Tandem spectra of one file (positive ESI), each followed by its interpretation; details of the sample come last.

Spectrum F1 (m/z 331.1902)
157.101 14 C12H13+
162.091 17
163.095 25
175.076 15 C11H11O2+
197.133 13 C15H17+
211.112 12 C15H15O+
267.175 18 C19H23O+
271.133 12 C17H19O3+
271.170 13 C18H23O2+
285.149 12 C18H21O3+
285.185 18 C19H25O2+
295.169 20 C20H23O2+
313.178 42 C20H25O3+
331.190 100 C20H27O4+ precursor
Assignment: The ion is C20H27O4+. It comes off at 6.7 min.

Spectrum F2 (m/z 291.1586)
135.080 33 C9H11O+
145.101 19 C11H13+
157.101 19 C12H13+
159.117 25 C12H15+
171.117 19 C13H15+
185.133 25 C14H17+
203.143 17 C14H19O+
213.127 21 C15H17O+
227.143 27 C16H19O+
231.138 40 C15H19O2+
245.153 42 C16H21O2+
273.149 69 C17H21O3+
273.185 18
291.159 100 C17H23O4+ precursor
Assignment: The ion is C17H23O4+. It comes off at 6.7 min.

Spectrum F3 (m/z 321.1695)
133.102 16 C10H13+
135.081 19 C9H11O+
157.102 16 C12H13+
159.117 19 C12H15+
161.097 22 C11H13O+
171.117 18 C13H15+
215.144 20 C15H19O+
243.138 28 C16H19O2+
257.154 31 C17H21O2+
261.149 21 C16H21O3+
275.164 25 C17H23O3+
285.148 28 C18H21O3+
303.159 65 C18H23O4+
321.169 100 C18H25O5+ precursor
Assignment: The ion is C18H25O5+. It comes off at 6.7 min.

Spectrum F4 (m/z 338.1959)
145.101 7 C11H13+
173.133 9 C13H17+
215.128 19 C11H19O4+
229.160 8 C16H21O+
243.137 9 C16H19O2+
257.154 28 C17H21O2+
259.169 9 C17H23O2+
275.164 31 C17H23O3+
285.149 19 C18H21O3+
293.175 11 C17H25O4+
303.159 62 C18H23O4+
321.133 19
321.169 100 C18H25O5+
338.198 57 C18H28NO5+ precursor
Assignment: Likely formula C18H24O5 ([M+NH4]+, ion C18H28NO5+). It comes off at 6.7 min.

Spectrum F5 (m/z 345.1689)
211.148 3 C16H19+
239.143 5 C17H19O+
243.102 4 C15H15O3+
243.138 3 C16H19O2+
267.138 3 C18H19O2+
271.169 3 C18H23O2+
281.154 6 C19H21O2+
285.148 4 C18H21O3+
299.164 7 C19H23O3+
304.158 4
309.149 4 C20H21O3+
327.159 16 C20H23O4+
327.196 6
345.168 100 C20H25O5+ precursor
Assignment: The ion is C20H25O5+. It comes off at 6.8 min.

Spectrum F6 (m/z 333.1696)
121.101 9 C9H13+
157.101 10 C12H13+
159.117 10 C12H15+
171.116 12 C13H15+
227.143 11 C16H19O+
255.138 10 C17H19O2+
269.153 17 C18H21O2+
273.149 10 C17H21O3+
287.164 19 C18H23O3+
297.149 16 C19H21O3+
297.185 10
315.159 39 C19H23O4+
315.196 15
333.169 100 C19H25O5+ precursor
Assignment: The ion is C19H25O5+. It comes off at 6.8 min.

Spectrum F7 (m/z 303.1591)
157.102 9 C12H13+
159.117 8 C12H15+
173.096 9 C12H13O+
197.133 8 C15H17+
211.148 9 C16H19+
219.102 16 C13H15O3+
239.143 11 C17H19O+
243.138 17 C16H19O2+
257.154 18 C17H21O2+
258.116 17
267.138 9 C18H19O2+
285.149 31 C18H21O3+
285.184 10
303.159 100 C18H23O4+ precursor
Assignment: The ion is C18H23O4+. It comes off at 6.8 min.

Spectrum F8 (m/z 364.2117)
100.076 18
159.081 13 C11H11O+
269.154 16 C18H21O2+
283.169 26 C19H23O2+
287.165 13 C18H23O3+
301.143 22 C18H21O4+
301.180 18 C19H25O3+
311.164 25 C20H23O3+
329.138 31
329.175 66 C20H25O4+
346.167 14
347.148 73
347.186 100 C20H27O5+
364.214 41 C20H30NO5+ precursor
Assignment: Likely formula C20H26O5 ([M+NH4]+, ion C20H30NO5+). It comes off at 6.8 min.

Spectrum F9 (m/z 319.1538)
157.101 11 C12H13+
159.117 10 C12H15+
171.117 14 C13H15+
185.133 11 C14H17+
213.127 12 C15H17O+
227.144 10 C16H19O+
255.140 13
255.174 9
259.133 13 C16H19O3+
273.149 14 C17H21O3+
283.169 16
301.144 24 C18H21O4+
301.180 23
319.153 100 C18H23O5+ precursor
Assignment: The ion is C18H23O5+. It comes off at 6.8 min.

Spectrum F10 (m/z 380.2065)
257.154 17 C17H21O2+
271.169 18 C18H23O2+
285.148 21 C18H21O3+
299.164 35 C19H23O3+
303.159 23 C18H23O4+
317.173 50
327.159 33 C20H23O4+
335.187 18
339.120 19
339.157 53
345.170 89 C20H25O5+
345.207 18
363.142 26
363.181 100 C20H27O6+
Assignment: Likely formula C20H26O6 ([M+NH4]+, ion C20H30NO6+). It comes off at 6.8 min.

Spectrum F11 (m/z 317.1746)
145.101 7 C11H13+
171.117 11 C13H15+
211.148 9 C16H19+
239.144 7 C17H19O+
243.139 7 C16H19O2+
253.159 10 C18H21O+
257.153 9 C17H21O2+
271.169 18 C18H23O2+
276.159 8
281.153 7 C19H21O2+
299.129 6
299.164 25 C19H23O3+
299.202 7
317.175 100 C19H25O4+ precursor
Assignment: The ion is C19H25O4+. It comes off at 6.8 min.

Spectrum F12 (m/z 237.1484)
81.070 27 C6H9+
107.086 10 C8H11+
121.101 10 C9H13+
133.101 13 C10H13+
159.116 24 C12H15+
172.978 13
173.133 14 C13H17+
177.091 14 C11H13O2+
177.127 30 C12H17O+
179.106 10 C11H15O2+
191.107 12 C12H15O2+
191.143 13 C13H19O+
219.138 52 C14H19O2+
237.148 100 C14H21O3+ precursor
Assignment: Likely formula C14H20O3 ([M+H]+, ion C14H21O3+). It comes off at 6.8 min.

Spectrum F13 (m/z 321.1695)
159.117 14 C12H15+
173.096 15 C12H13O+
173.133 16 C13H17+
215.143 19 C15H19O+
219.138 16 C14H19O2+
239.143 14 C17H19O+
243.138 18 C16H19O2+
257.154 24 C17H21O2+
261.148 17 C16H21O3+
275.164 19 C17H23O3+
285.149 21 C18H21O3+
303.159 50 C18H23O4+
303.194 15
321.169 100 C18H25O5+ precursor
Assignment: Likely formula C18H24O5 ([M+H]+, ion C18H25O5+). It comes off at 6.8 min.

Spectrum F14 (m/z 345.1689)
135.080 8 C9H11O+
159.117 4 C12H15+
171.116 4 C13H15+
183.118 4 C14H15+
197.133 4 C15H17+
225.127 6 C16H17O+
239.144 4 C17H19O+
267.138 5 C18H19O2+
281.153 7 C19H21O2+
285.149 5 C18H21O3+
299.164 10 C19H23O3+
327.159 15 C20H23O4+
327.196 7
345.168 100 C20H25O5+ precursor
Assignment: The ion is C20H25O5+. It comes off at 7.0 min.

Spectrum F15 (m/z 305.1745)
107.085 13 C8H11+
157.101 16 C12H13+
159.117 21 C12H15+
161.096 13 C11H13O+
171.117 17 C13H15+
185.133 13 C14H17+
199.148 16 C15H19+
227.142 15 C16H19O+
241.159 22 C17H21O+
245.153 25 C16H21O2+
259.169 25 C17H23O2+
269.154 19 C18H21O2+
287.164 56 C18H23O3+
305.175 100 C18H25O4+ precursor
Assignment: The ion is C18H25O4+. It comes off at 7.0 min.

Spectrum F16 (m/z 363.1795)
90.977 17
157.101 10 C12H13+
158.964 11
159.117 14 C12H15+
185.132 11 C14H17+
197.133 10 C15H17+
299.165 13 C19H23O3+
317.175 18 C19H25O4+
327.159 18 C20H23O4+
327.196 12
345.170 38 C20H25O5+
345.207 12
346.172 13
363.178 100 C20H27O6+ precursor
Assignment: The ion is C20H27O6+. It comes off at 7.0 min.

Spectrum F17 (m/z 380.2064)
159.117 14 C12H15+
257.153 17 C17H21O2+
285.149 16 C18H21O3+
299.164 30 C19H23O3+
303.159 21 C18H23O4+
317.175 43 C19H25O4+
327.159 25 C20H23O4+
339.120 23
339.157 80
345.170 66 C20H25O5+
345.207 17
363.143 25
363.180 100 C20H27O6+
380.206 28 C20H30NO6+ precursor
Assignment: Likely formula C20H26O6 ([M+NH4]+, ion C20H30NO6+). It comes off at 7.0 min.

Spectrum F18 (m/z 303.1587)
147.080 13 C10H11O+
157.101 10 C12H13+
159.116 8 C12H15+
173.096 9 C12H13O+
183.118 9 C14H15+
197.132 11 C15H17+
215.143 8 C15H19O+
225.127 9 C16H17O+
239.142 10 C17H19O+
243.138 16 C16H19O2+
257.154 20 C17H21O2+
285.149 35 C18H21O3+
285.184 10
303.158 100 C18H23O4+ precursor
Assignment: The ion is C18H23O4+. It comes off at 7.0 min.

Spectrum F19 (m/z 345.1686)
88.109 6
90.121 5
171.116 5 C13H15+
183.117 4 C14H15+
239.144 5 C17H19O+
267.138 4 C18H19O2+
285.148 5 C18H21O3+
299.164 8 C19H23O3+
304.157 4
309.148 8 C20H21O3+
309.184 4
327.159 16 C20H23O4+
327.196 9
345.171 100 C20H25O5+ precursor
Assignment: The ion is C20H25O5+. It comes off at 7.1 min.

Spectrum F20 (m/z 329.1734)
119.086 3 C9H11+
143.086 3 C11H11+
157.101 3 C12H13+
177.127 6 C12H17O+
195.117 4 C15H15+
211.112 4 C15H15O+
255.138 4 C17H19O2+
265.159 4 C19H21O+
269.154 4 C18H21O2+
283.168 11 C19H23O2+
288.159 3
311.130 3
311.164 14 C20H23O3+
329.174 100 C20H25O4+ precursor
Assignment: Ion formula probably C20H25O4+. It comes off at 7.1 min.

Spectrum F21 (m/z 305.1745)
133.101 13 C10H13+
157.101 17 C12H13+
159.116 19 C12H15+
161.096 12 C11H13O+
171.117 13 C13H15+
185.133 12 C14H17+
199.148 15 C15H19+
227.143 14 C16H19O+
241.159 15 C17H21O+
245.154 23 C16H21O2+
259.169 21 C17H23O2+
269.154 23 C18H21O2+
287.164 51 C18H23O3+
305.175 100 C18H25O4+ precursor
Assignment: The ion is C18H25O4+. It comes off at 7.1 min.

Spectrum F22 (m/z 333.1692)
159.117 11 C12H15+
171.117 11 C13H15+
173.096 10 C12H13O+
185.132 13 C14H17+
209.133 10 C16H17+
227.144 14 C16H19O+
245.154 13 C16H21O2+
269.154 28 C18H21O2+
273.149 10 C17H21O3+
287.164 28 C18H23O3+
297.149 14 C19H21O3+
315.159 39 C19H23O4+
315.196 24
333.168 100 C19H25O5+ precursor
Assignment: The ion is C19H25O5+. It comes off at 7.1 min.

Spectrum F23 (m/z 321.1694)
157.101 15 C12H13+
159.117 17 C12H15+
171.117 17 C13H15+
201.128 15 C14H17O+
215.143 18 C15H19O+
243.138 20 C16H19O2+
257.154 28 C17H21O2+
261.148 19 C16H21O3+
275.165 20 C17H23O3+
276.161 15
285.149 24 C18H21O3+
303.159 52 C18H23O4+
303.195 16
321.169 100 C18H25O5+ precursor
Assignment: Likely formula C18H24O5 ([M+H]+, ion C18H25O5+). It comes off at 7.1 min.

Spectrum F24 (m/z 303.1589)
145.101 10 C11H13+
147.080 24 C10H11O+
157.101 10 C12H13+
171.117 9 C13H15+
197.132 11 C15H17+
201.127 10 C14H17O+
225.128 9 C16H17O+
239.144 10 C17H19O+
243.138 14 C16H19O2+
257.153 22 C17H21O2+
261.148 9 C16H21O3+
285.150 34 C18H21O3+
285.185 15
303.159 100 C18H23O4+ precursor
Assignment: The ion is C18H23O4+. It comes off at 7.1 min.

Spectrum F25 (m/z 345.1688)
107.085 4 C8H11+
157.101 4 C12H13+
159.117 3 C12H15+
211.148 3 C16H19+
225.128 3 C16H17O+
239.143 3 C17H19O+
257.154 3 C17H21O2+
267.138 4 C18H19O2+
281.153 5 C19H21O2+
285.148 5 C18H21O3+
299.164 6 C19H23O3+
327.159 12 C20H23O4+
327.195 6
345.168 100 C20H25O5+ precursor
Assignment: The ion is C20H25O5+. It comes off at 7.2 min.

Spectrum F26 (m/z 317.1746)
145.101 10 C11H13+
159.117 10 C12H15+
171.117 10 C13H15+
211.148 12 C16H19+
213.204 11
214.207 23
253.158 14 C18H21O+
257.154 15 C17H21O2+
271.169 18 C18H23O2+
276.160 11
281.154 18 C19H21O2+
299.164 38 C19H23O3+
299.200 11
317.174 100 C19H25O4+ precursor
Assignment: The ion is C19H25O4+. It comes off at 7.2 min.

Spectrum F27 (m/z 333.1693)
157.101 9 C12H13+
159.117 9 C12H15+
213.128 9 C15H17O+
227.143 10 C16H19O+
245.153 9 C16H21O2+
255.138 10 C17H19O2+
269.154 13 C18H21O2+
273.147 13 C17H21O3+
287.163 13 C18H23O3+
297.153 11
297.185 11
315.159 36 C19H23O4+
315.195 15
333.168 100 C19H25O5+ precursor
Assignment: The ion is C19H25O5+. It comes off at 7.2 min.

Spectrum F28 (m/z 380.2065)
271.168 19
273.184 33 C18H25O2+
299.163 30 C19H23O3+
303.161 14 C18H23O4+
317.174 39 C19H25O4+
327.159 18 C20H23O4+
327.196 18
335.186 16 C19H27O5+
339.157 30
345.169 51 C20H25O5+
345.207 20
363.142 14
363.180 100 C20H27O6+
380.212 29
Assignment: Likely formula C20H26O6 ([M+NH4]+, ion C20H30NO6+). It comes off at 7.2 min.

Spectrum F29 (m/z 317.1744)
133.101 8 C10H13+
145.101 10 C11H13+
157.101 8 C12H13+
171.117 9 C13H15+
211.148 11 C16H19+
229.123 8 C15H17O2+
229.159 8 C16H21O+
253.159 14 C18H21O+
257.155 12
271.169 17 C18H23O2+
281.153 17 C19H21O2+
299.164 40 C19H23O3+
299.201 9
317.174 100 C19H25O4+ precursor
Assignment: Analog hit: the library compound | CC1C(=O)OC2C3=C(CO)C(=O)C=CC3(C)CCC12 | [M+H]+ | delta +54.0470 | +C4H6. Likely C19H24O4, observed as [M+H]+. The link is tentative. Co-elutes with F28, which gives this ion as a fragment: possibly formed in the source. It comes off at 7.3 min.

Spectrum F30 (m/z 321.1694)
145.101 16 C11H13+
159.117 16 C12H15+
173.133 18 C13H17+
215.144 14 C15H19O+
243.139 20 C16H19O2+
257.154 32 C17H21O2+
261.149 19 C16H21O3+
275.164 39 C17H23O3+
280.042 23
285.149 22 C18H21O3+
285.185 18
303.159 73 C18H23O4+
303.196 20
321.169 100 C18H25O5+ precursor
Assignment: Likely formula C18H24O5 ([M+H]+, ion C18H25O5+). It comes off at 7.3 min.

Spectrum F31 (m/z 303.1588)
157.102 10 C12H13+
171.117 11 C13H15+
177.091 7 C11H13O2+
197.133 9 C15H17+
201.127 10 C14H17O+
211.148 8 C16H19+
215.143 8 C15H19O+
225.128 9 C16H17O+
239.143 15 C17H19O+
243.138 11 C16H19O2+
257.154 25 C17H21O2+
285.148 25 C18H21O3+
285.184 10
303.158 100 C18H23O4+ precursor
Assignment: The ion is C18H23O4+. It comes off at 7.3 min.

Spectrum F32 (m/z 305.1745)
119.086 15 C9H11+
145.101 28 C11H13+
147.117 20 C11H15+
157.101 17 C12H13+
159.117 26 C12H15+
171.117 18 C13H15+
185.133 16 C14H17+
199.148 19 C15H19+
241.159 21 C17H21O+
245.154 21 C16H21O2+
259.169 23 C17H23O2+
269.154 25 C18H21O2+
287.164 57 C18H23O3+
305.175 100 C18H25O4+ precursor
Assignment: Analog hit: Psilostachyin B | C=C1C(=O)OC2C1CCC(C)=C1CCC(=O)OC12C | [M+H]+ | delta +42.0470 | +C3H6. Formula C18H24O4, [M+H]+. The scaffold is a hypothesis. It comes off at 7.3 min.

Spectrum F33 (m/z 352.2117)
124.076 11
138.092 14
243.176 9 C17H23O+
271.169 38 C18H23O2+
289.145 12
289.181 31 C18H25O3+
299.165 20 C19H23O3+
302.174 16 C18H24NO3+
311.127 11
317.139 15
317.176 43 C19H25O4+
335.150 41
335.187 66 C19H27O5+
352.213 100 C19H30NO5+ precursor
Assignment: The ion is C19H30NO5+. It comes off at 7.3 min.

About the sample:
Source given for the study: environmental samples
Mass spectrometer: Q Exactive
Sample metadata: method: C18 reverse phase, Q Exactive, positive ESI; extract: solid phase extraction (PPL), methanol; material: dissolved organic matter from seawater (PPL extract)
Data set: Lab ETNP 2017 and 2018
